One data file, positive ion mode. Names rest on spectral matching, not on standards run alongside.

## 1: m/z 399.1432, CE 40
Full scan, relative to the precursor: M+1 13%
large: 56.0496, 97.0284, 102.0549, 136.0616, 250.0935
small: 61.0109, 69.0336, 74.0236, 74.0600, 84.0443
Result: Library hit: S-adenosyl-L-methionine; C15H22N6O5S; [M+H]+; C[S+](CCC(N)C(=O)[O-])CC1OC(n2cnc3c(N)ncnc32)C(O)C1O. Belongs to 5-deoxyribonucleosides. It comes off at 15.2 min.

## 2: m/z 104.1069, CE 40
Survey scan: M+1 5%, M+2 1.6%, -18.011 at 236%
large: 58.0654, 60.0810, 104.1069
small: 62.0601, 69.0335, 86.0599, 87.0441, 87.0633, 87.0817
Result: The ion is C5H14NO+. Class: Organonitrogen compounds. (p = 1.00). It comes off at 15.9 min.

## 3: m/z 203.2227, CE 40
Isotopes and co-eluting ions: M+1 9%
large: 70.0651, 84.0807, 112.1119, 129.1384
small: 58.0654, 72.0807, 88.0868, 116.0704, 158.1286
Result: [M+H]+, C10H26N4, NCCCNCCCCNCCCN, Spermine [level 2]. (Organic nitrogen compounds / Organonitrogen compounds). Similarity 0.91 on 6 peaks. It comes off at 16.4 min.

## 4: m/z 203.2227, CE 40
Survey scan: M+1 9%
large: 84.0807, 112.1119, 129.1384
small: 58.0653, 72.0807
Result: Level 2: Spermine | C10H26N4 | [M+H]+ | NCCCNCCCCNCCCN. It comes off at 17.0 min.

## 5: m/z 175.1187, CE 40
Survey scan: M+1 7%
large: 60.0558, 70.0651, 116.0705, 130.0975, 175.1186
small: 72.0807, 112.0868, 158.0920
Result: Level 2: Arginine | C6H14N4O2 | [M+H]+ | N=C(N)NCCCC(N)C(=O)O. Class: Organic acids and derivatives / Carboxylic acids and derivatives. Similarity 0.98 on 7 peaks. It comes off at 17.2 min.

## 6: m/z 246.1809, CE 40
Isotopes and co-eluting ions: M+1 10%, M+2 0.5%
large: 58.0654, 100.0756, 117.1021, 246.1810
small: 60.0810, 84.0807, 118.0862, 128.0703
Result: Ion C11H24N3O3+, likely [M]+ of C11H24N3O3; structure open. Class: Carboxylic acids and derivatives. (p = 0.71). It comes off at 17.3 min.
Possible structures for C11H24N3O3 [M]+ (probability): C[N+](C)(C)CC(=O)NCCCCC(N)C(=O)O, p=0.22; C[N+](C)(C)CC(=O)NC(CCCCN)C(=O)O (in silico), p=0.12; none of these, p=0.66

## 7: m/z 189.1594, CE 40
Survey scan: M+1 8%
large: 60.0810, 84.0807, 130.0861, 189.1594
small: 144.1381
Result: The ion is C9H21N2O2+. Class: Carboxylic acids and derivatives. (p = 1.00). It comes off at 17.5 min.

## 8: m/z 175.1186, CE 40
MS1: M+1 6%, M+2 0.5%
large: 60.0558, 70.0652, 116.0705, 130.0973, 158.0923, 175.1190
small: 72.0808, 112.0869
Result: Neutral formula C6H14N4O2 ([M+H]+); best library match Arginine, SMILES N=C(N)NCCCC(N)C(=O)O. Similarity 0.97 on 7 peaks. It comes off at 17.6 min.

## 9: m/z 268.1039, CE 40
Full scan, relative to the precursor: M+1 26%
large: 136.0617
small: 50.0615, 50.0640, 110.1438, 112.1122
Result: The ion is C10H14N5O4+. (p = 0.92). It comes off at 19.0 min.
Possible structures for C10H13N5O4 [M+H]+ (probability): 2-(hydroxymethyl)-5-(2-imino-1H-purin-9-yl)oxolane-3,4-diol, N=c1nc2c(c[nH]1)ncn2C1OC(CO)C(O)C1O, p=0.13; Adenosine, Nc1ncnc2c1ncn2C1OC(CO)C(O)C1O, p=0.09; 2-(6-aminopurin-9-yl)oxane-3,4,5-triol, Nc1ncnc2c1ncn2C1OCC(O)C(O)C1O, p=0.05; 2-(6-aminopurin-9-yl)-5-methoxyoxolane-3,4-diol, COC1OC(n2cnc3c(N)ncnc32)C(O)C1O, p=0.03; none of these, p=0.70

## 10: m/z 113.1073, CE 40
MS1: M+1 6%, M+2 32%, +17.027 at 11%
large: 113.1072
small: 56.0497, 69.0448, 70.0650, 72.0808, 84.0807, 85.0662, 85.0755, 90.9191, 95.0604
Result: The ion is C6H13N2+. (p = 1.00). It comes off at 20.6 min.

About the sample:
Organism or sample type: Mus musculus
Acquired on: Thermo Q Exactive Orbitrap
Treatment: none (no isotopic labeling)
Extract: 80% methanol
Material: embryonic stem cell derived eye organoids
Strain: Rx-GFP knock-in EB5 embryonic stem cell line
Genotype: wild type
Sample: chromatography: HILIC; XBridge BEH Amide (100 x 3.0mm, 3.5um)
Project: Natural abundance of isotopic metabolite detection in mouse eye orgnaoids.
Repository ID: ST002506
